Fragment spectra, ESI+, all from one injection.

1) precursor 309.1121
strong (>30%): 291.1015 [C19H15O3+ (H2O lost)] 309.1119 [C19H17O4+ (precursor)]
medium (5-30%): 69.0338 [C4H5O+] 149.0232 [C8H5O3+ (C11H12O lost)] 150.9510 192.9105 235.1112 [C17H15O+ (C2H2O3 lost)] 239.0702 [C15H11O3+ (C4H6O lost)] 245.0959 [C18H13O+ (CH2O2 + H2O lost)] 248.9006 263.1069 [C18H15O2+ (CH2O2 lost)] 281.1172 [C18H17O3+ (CO lost)]
weak (<5%): 53.0514 84.9597 155.0599 192.8848 267.1036
What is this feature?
Ion formula C19H17O4+; adduct and structure open. Confidence 1.00. It comes off at 1.0 min.

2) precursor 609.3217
strong (>30%): 609.3195 [C26H46N6NaO9+ (precursor)]
medium (5-30%): 50.9618 92.0472 [C4H7NNa+] 106.0628 [C5H9NNa+] 123.0050 [C4H4NaO3+] 123.0896 [C5H12N2Na+] 136.9954 [C3H2N2NaO3+] 140.9452 223.1038 [C6H15N4O5+]
Identity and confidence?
Best structure, with high confidence: desmethylenylnocardamine, O=C1CCC(=O)N(O)CCCCCNC(=O)CCC(=O)N(O)CCCCNC(=O)CCC(=O)N(O)CCCCCN1 (C26H46N6O9, [M+Na]+). Likely class: Macrolactams. Confidence 0.97. It comes off at 0.5 min.
Ranked candidates for C26H46N6O9 [M+Na]+: desmethylenylnocardamine, O=C1CCC(=O)N(O)CCCCCNC(=O)CCC(=O)N(O)CCCCNC(=O)CCC(=O)N(O)CCCCCN1, p=0.97; not listed, p=0.03

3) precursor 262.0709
strong (>30%): 206.0812 [C11H12NO3+ (C2O2 lost)] 234.0757 [C12H12NO4+ (CO lost)] 262.0708 [C13H12NO5+ (precursor)]
medium (5-30%): 178.0621 [C10H10O3+•] 247.0464
weak (<5%): 191.0584
Annotation?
Ion formula C13H12NO5+; adduct and structure open. Confidence 0.98. It comes off at 1.1 min.

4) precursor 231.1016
strong (>30%): 189.0545 [C11H9O3+ (C3H6 lost)]
medium (5-30%): 131.0491 [C9H7O+ (C5H8O2 lost)] 203.0701 [C12H11O3+ (C2H4 lost)] 231.1015 [C14H15O3+ (precursor)]
weak (<5%): 159.0439 [C10H7O2+ (C4H8O lost)]
Annotation?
Ion formula C14H15O3+; adduct and structure open. Confidence 1.00. It comes off at 1.0 min.

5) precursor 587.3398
strong (>30%): 84.0809 [C5H10N+] 88.0757 [C4H10NO+] 100.0393 [C4H6NO2+] 187.1076 [C8H15N2O3+] 201.1233 [C9H17N2O3+] 387.2235 [C17H31N4O6+]
medium (5-30%): 70.0655 [C4H8N+] 102.0916 [C5H12NO+] 138.0910 [C8H12NO+] 140.0704 [C7H10NO2+] 154.0861 [C8H12NO2+] 165.1019 [C9H13N2O+] 166.0862 [C9H12NO2+] 169.0966 [C8H13N2O2+] 183.1125 [C9H15N2O2+] 401.2399 [C18H33N4O6+ (C8H14N2O3 lost)] 441.0784 587.3388 [C26H47N6O9+ (precursor)]
Best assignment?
Neutral formula C26H46N6O9 ([M+H]+); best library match desmethylenylnocardamine, SMILES O=C1CCC(=O)N(O)CCCCCNC(=O)CCC(=O)N(O)CCCCNC(=O)CCC(=O)N(O)CCCCCN1. No standard was run, so an isomer is possible. It comes off at 0.8 min.

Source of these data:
Mass spectrometer: Q Exactive
Preparation in this study: Natural product library plates analysed by LC-MS/MS, Q Exactive, positive ionisation mode.
Method: Q Exactive, positive mode
Material: natural product library plate
Study: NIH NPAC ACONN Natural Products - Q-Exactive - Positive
